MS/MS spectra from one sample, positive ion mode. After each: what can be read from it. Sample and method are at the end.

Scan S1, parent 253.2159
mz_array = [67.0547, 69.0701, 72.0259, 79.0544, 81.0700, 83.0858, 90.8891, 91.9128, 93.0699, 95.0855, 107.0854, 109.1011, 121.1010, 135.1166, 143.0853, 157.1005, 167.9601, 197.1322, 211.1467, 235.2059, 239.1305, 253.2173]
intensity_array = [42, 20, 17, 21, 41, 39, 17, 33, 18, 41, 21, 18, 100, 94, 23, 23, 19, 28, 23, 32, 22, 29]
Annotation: Fragment formulas: 135.1166 C10H15+, 121.1010 C9H13+, 81.0700 C6H9+, 67.0547 C5H7+. Ion formula C16H29O2+; adduct and structure open. Estimated probability 0.99. Elutes at 273 s.

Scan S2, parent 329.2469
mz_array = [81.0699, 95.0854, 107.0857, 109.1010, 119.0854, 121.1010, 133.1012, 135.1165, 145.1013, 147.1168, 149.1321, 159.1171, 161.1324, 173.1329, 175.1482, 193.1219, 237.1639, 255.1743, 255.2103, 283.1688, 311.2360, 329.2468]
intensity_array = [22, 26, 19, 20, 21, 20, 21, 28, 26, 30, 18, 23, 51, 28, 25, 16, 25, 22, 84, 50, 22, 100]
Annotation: Fragment formulas: 255.2103 C19H27+, 161.1324 C12H17+, 147.1168 C11H15+. Ion formula C22H33O2+; adduct and structure open. Likely class: Steroids and steroid derivatives. Estimated probability 1.00. Elutes at 275 s.

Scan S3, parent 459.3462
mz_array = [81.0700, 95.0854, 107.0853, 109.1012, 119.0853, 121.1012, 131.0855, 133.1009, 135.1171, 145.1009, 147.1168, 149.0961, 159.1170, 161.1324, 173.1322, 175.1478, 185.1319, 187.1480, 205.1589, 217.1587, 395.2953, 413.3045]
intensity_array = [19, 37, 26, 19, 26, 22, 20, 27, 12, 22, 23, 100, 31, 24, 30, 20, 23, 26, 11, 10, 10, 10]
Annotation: Fragment formulas: 149.0961 C10H13O+, 95.0854 C7H11+. Ion formula C29H47O4+; adduct and structure open. Estimated probability 0.99. Elutes at 275 s.
Candidates for C29H46O4 [M+H]+, with the chance of each: CC1(C)CCC23C=CC4(OO2)C(C)(CCC2C5(C)CC(O)C(O)C(C)(C)C5CCC24C)C3C1 0.06 | CC12CCC3(CCC4(C)C(=CCC5C6(C)CC(O)C(O)C(C)(CO)C6CCC54C)C3OC1)C2 0.05 | CC(=O)C(C)CCC1=CC2=CCC3C4(C)CC(O)C(O)C(C)(CO)C4CCC3(C)C2(C)CC1 0.04 | other 0.85

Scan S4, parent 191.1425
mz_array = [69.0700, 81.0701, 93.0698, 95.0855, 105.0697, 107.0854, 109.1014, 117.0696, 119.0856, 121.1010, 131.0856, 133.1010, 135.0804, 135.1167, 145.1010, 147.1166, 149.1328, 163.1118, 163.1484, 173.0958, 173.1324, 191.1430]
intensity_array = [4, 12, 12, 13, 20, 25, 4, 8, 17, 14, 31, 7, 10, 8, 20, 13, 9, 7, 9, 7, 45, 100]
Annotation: Fragments: 173.1324 C13H17+, 131.0856 C10H11+, 107.0854 C8H11+, 105.0697 C8H9+. Ion formula C13H19O+; adduct and structure open. Estimated probability 1.00. Elutes at 277 s.

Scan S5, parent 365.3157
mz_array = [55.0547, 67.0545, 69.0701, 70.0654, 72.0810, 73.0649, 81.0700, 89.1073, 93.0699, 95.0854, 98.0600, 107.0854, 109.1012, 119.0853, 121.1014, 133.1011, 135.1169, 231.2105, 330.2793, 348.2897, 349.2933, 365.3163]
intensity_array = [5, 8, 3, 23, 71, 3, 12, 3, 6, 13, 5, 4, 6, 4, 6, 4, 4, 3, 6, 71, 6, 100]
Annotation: Fragments: 348.2897 C22H38NO2+, 72.0810 C4H10N+, 70.0654 C4H8N+. Ion formula C22H41N2O2+; adduct and structure open. Estimated probability 0.99. Elutes at 277 s.

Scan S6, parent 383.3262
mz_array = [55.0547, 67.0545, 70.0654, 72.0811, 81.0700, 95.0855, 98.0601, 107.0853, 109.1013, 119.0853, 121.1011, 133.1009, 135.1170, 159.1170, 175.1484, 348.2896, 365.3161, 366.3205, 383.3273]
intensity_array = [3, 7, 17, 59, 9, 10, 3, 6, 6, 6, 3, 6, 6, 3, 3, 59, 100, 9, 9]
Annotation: Likely formula C22H42N2O3 ([M+H]+, ion C22H43N2O3+). Estimated probability 0.97. Elutes at 277 s.

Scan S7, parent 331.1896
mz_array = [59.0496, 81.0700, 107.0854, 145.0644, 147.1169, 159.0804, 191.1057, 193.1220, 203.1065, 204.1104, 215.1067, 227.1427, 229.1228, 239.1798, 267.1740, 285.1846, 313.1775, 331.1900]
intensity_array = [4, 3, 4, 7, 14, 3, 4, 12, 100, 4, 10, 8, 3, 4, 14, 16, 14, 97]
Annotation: Fragment formulas: 285.1846 C19H25O2+, 267.1740 C19H23O+, 203.1065 C13H15O2+, 147.1169 C11H15+. Ion formula C20H27O4+; adduct and structure open. Estimated probability 1.00. Elutes at 278 s.
Candidates for C20H26O4 [M+H]+, with the chance of each: CC(C(=O)O)c1ccc2c(c1)CCC1C(C)(C(=O)O)CCCC21C 0.23 | 15-Hydroxy-7-oxodehydroabietic acid, CC(C)(O)c1ccc2c(c1)C(=O)CC1C(C)(C(=O)O)CCCC21C 0.05 | other 0.72

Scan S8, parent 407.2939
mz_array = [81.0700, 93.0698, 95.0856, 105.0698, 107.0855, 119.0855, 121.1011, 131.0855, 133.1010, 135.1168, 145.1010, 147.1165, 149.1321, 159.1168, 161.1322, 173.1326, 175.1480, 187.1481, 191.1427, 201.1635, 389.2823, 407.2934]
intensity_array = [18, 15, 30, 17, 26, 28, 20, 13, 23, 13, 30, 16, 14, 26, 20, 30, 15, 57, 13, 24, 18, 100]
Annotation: Best ion formula, uncertain: C28H39O2+. Another ion of the same compound would help confirm this. Estimated probability 0.54. Elutes at 278 s.

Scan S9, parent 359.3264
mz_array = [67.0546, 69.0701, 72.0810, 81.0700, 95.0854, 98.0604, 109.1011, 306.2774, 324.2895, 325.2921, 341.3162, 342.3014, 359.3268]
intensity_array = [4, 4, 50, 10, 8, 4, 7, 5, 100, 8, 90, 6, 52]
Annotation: Assigned ions: 341.3162 C20H41N2O2+, 324.2895 C20H38NO2+, 109.1011 C8H13+, 95.0854 C7H11+, 81.0700 C6H9+, 72.0810 C4H10N+. Likely formula C20H42N2O3 ([M+H]+, ion C20H43N2O3+). Estimated probability 1.00. Elutes at 279 s.
Candidates for C20H42N2O3 [M+H]+, with the chance of each: NCCCCNC(=O)CCCCCCCCC(O)CCCCCCO (in silico) 0.09 | NCCCCNC(=O)CCCCCCCC(O)CCCCCCCO (in silico) 0.07 | other 0.84

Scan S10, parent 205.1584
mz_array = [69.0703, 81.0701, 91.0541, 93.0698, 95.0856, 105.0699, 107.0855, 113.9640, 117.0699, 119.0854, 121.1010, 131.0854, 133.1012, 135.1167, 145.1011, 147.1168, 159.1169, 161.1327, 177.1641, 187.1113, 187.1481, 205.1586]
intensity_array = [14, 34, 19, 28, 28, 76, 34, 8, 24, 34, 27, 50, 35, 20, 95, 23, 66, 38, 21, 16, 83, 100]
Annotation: Fragments: 187.1481 C14H19+, 145.1011 C11H13+, 105.0699 C8H9+. Ion formula C14H21O+; adduct and structure open. Estimated probability 1.00. Elutes at 281 s.

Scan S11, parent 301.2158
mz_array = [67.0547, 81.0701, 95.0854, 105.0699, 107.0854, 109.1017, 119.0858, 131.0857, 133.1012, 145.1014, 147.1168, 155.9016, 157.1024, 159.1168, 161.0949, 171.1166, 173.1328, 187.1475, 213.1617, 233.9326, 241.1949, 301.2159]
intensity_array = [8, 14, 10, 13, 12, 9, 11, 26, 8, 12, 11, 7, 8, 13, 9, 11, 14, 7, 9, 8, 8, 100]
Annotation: Main product ions: 173.1328 C13H17+, 131.0857 C10H11+, 81.0701 C6H9+. Ion formula C20H29O2+; adduct and structure open. Estimated probability 0.99. Elutes at 282 s.

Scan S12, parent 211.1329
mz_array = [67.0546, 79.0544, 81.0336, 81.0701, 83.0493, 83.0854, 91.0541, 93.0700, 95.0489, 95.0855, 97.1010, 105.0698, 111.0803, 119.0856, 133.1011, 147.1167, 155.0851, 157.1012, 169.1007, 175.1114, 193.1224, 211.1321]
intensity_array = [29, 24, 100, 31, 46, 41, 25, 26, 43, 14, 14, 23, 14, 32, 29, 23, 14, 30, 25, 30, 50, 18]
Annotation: Peaks explained: 193.1224 C12H17O2+, 95.0489 C6H7O+, 83.0493 C5H7O+, 81.0336 C5H5O+. Ion formula C12H19O3+; adduct and structure open. Estimated probability 1.00. Elutes at 283 s.

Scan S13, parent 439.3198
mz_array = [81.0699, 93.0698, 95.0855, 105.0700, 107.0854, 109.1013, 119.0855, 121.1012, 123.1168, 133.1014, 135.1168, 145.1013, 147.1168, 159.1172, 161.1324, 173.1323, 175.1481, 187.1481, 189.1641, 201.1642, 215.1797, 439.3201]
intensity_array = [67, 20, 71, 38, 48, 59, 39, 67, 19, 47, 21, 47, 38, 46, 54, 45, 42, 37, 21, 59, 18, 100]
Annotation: Assigned ions: 121.1012 C9H13+, 95.0855 C7H11+, 81.0699 C6H9+. Ion formula C29H43O3+; adduct and structure open. Estimated probability 0.99. Elutes at 285 s.

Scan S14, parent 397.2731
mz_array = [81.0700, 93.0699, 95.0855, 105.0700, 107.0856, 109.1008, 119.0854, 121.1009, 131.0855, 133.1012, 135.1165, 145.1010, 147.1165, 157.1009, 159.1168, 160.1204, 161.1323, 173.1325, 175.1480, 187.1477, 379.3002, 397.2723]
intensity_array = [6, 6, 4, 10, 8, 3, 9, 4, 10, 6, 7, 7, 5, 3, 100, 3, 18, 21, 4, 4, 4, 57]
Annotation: Fragments: 173.1325 C13H17+, 161.1323 C12H17+, 159.1168 C12H15+, 131.0855 C10H11+. Best ion formula, uncertain: C26H37O3+. Estimated probability 0.58. Elutes at 287 s.

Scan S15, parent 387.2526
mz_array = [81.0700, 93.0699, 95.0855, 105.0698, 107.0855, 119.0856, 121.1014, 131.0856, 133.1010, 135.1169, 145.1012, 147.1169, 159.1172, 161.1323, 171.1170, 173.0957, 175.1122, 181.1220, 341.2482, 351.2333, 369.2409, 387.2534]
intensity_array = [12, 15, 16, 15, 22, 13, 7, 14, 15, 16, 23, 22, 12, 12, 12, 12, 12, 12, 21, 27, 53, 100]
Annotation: Ion formula C24H35O4+; adduct and structure open. Likely class: Steroids and steroid derivatives. Estimated probability 1.00. Elutes at 288 s.

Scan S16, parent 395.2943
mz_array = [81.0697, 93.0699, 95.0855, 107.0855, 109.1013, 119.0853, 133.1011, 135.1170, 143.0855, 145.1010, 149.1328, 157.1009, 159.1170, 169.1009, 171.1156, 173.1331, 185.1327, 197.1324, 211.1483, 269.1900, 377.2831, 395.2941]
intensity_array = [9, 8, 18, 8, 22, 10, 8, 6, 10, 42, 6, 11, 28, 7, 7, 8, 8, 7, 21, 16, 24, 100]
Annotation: Peaks explained: 377.2831 C27H37O+, 159.1170 C12H15+, 145.1010 C11H13+, 109.1013 C8H13+. Ion formula C27H39O2+; adduct and structure open. Likely class: Steroids and steroid derivatives. Estimated probability 1.00. Elutes at 289 s.

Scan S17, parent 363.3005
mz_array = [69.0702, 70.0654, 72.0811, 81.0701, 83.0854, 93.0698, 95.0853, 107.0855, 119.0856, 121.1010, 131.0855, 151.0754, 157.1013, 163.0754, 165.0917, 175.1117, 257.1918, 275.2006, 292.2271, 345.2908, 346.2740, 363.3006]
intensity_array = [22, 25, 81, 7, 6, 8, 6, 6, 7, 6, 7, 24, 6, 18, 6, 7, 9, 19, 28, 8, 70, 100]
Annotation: Assigned ions: 346.2740 C22H36NO2+, 292.2271 C18H30NO2+, 72.0811 C4H10N+. Likely formula C22H38N2O2 ([M+H]+, ion C22H39N2O2+). Estimated probability 0.80. Elutes at 290 s.

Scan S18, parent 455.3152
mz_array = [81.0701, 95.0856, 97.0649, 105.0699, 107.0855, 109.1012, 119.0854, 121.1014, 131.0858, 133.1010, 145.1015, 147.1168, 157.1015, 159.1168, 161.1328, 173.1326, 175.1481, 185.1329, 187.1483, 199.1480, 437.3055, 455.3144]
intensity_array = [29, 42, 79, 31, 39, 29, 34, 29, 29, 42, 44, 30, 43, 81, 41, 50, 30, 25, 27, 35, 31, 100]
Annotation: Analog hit: enoxolone | CC1(C(=O)O)CCC2(C)CCC3(C)C(=CC(=O)C4C5(C)CCC(O)C(C)(C)C5CCC43C)C2C1 | [M+H-H2O]+ | delta +1.9793 | +O -CH2. (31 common, 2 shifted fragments) That gives C29H43O4+. The scaffold is a hypothesis. Elutes at 291 s.

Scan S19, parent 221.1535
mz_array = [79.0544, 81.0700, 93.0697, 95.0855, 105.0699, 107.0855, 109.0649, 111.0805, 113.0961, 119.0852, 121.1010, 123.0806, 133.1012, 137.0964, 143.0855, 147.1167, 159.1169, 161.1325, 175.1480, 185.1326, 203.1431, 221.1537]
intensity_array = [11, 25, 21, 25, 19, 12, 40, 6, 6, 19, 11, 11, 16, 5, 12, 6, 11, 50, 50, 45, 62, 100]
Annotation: Assigned ions: 203.1431 C14H19O+, 175.1480 C13H19+, 161.1325 C12H17+. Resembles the [M+H]+ spectrum of Valerenic acid (CC(=CC1CCC(C)C2CCC(C)=C12)C(=O)O, m/z 235.1693); the precursor differs by -CH2. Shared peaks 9, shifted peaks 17. So [M+H]+ of C14H20O2. Probably one CH2 fewer (demethylated form or lower homolog); the site is not known. Treat the relationship as a lead only. Elutes at 292 s.

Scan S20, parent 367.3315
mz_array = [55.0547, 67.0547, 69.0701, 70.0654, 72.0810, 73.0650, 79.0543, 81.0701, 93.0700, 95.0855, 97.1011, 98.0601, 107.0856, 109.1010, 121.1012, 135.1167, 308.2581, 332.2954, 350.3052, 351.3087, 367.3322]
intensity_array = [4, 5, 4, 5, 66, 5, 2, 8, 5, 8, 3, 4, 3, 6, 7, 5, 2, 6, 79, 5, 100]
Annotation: Assigned ions: 350.3052 C22H40NO2+, 72.0810 C4H10N+. Ion formula C22H43N2O2+; adduct and structure open. Estimated probability 0.99. Elutes at 293 s.

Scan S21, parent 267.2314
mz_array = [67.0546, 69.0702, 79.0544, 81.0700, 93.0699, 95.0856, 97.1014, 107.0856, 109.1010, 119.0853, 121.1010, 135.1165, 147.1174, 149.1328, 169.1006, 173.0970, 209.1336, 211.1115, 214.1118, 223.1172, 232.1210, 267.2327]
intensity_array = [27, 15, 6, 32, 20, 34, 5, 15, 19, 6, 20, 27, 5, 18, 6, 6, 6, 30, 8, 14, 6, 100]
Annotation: Ion formula C17H31O2+; adduct and structure open. Estimated probability 0.99. Elutes at 293 s.

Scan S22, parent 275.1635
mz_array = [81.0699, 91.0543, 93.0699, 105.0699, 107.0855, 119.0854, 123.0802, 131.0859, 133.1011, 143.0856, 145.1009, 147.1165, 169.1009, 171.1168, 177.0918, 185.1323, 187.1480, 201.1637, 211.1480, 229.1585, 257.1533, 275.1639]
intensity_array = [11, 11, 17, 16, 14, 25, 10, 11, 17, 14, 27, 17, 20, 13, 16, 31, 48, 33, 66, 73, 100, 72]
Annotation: Fragments: 257.1533 C17H21O2+, 229.1585 C16H21O+, 211.1480 C16H19+, 187.1480 C14H19+. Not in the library, but it fragments like parthenolide (C=C1C(=O)OC2C1CCC(C)=CCCC1(C)OC21) offset by +26.0157 = +C2H2. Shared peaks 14, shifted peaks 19. Likely C17H22O3, observed as [M+H]+. Probably C2H2 more (two carbons and a double bond); the site is not known. The link is tentative. Elutes at 294 s.

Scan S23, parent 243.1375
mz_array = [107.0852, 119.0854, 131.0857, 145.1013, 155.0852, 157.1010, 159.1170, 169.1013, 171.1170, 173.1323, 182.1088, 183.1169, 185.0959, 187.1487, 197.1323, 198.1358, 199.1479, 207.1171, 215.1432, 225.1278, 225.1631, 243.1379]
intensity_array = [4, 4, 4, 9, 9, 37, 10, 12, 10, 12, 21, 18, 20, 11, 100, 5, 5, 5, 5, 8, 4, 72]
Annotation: Fragment formulas: 197.1323 C15H17+, 185.0959 C13H13O+, 157.1010 C12H13+. Likely formula C16H18O2 ([M+H]+, ion C16H19O2+). Estimated probability 0.74. Elutes at 294 s.
Candidates for C16H18O2 [M+H]+, with the chance of each: CC1=C2c3cc(C)c(C)cc3C(C)CC2OC1=O 0.17 | other 0.83

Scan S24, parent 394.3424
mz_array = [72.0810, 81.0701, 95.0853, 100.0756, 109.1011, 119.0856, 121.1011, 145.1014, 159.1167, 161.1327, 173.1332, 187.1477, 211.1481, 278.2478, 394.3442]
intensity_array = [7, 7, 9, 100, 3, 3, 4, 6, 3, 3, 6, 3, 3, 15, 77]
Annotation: Likely formula C23H43N3O2 ([M+H]+, ion C23H44N3O2+). Estimated probability 0.92. Elutes at 295 s.
Candidates for C23H43N3O2 [M+H]+, with the chance of each: CCCCCC=CCC=CCCCC(=O)NCCCCNCCCNC(C)=O (in silico) 0.15 | other 0.85

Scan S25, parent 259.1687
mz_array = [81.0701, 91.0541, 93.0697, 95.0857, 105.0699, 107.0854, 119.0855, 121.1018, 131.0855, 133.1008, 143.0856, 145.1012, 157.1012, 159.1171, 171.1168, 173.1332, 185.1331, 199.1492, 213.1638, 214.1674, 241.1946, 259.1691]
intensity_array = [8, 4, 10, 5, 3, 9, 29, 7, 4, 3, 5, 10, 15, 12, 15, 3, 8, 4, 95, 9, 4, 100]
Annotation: Assigned ions: 213.1638 C16H21+, 171.1168 C13H15+, 157.1012 C12H13+, 119.0855 C9H11+. Ion formula C17H23O2+; adduct and structure open. Estimated probability 1.00. Elutes at 297 s.

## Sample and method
Sample origin: Mus musculus
MS platform: Q Exactive
Social defeat: SD
Time: day 62
Material: feces
Latitude and longitude as deposited: 40.10 N, 107.25 W
Strain: C57BL/6N
Treatment: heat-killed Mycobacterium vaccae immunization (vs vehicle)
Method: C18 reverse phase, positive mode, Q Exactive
Setting: normal light:dark cycle
Data set: ONR Primary - Stool
Keywords: GNPS, stool, sleep, metabolomics
MassIVE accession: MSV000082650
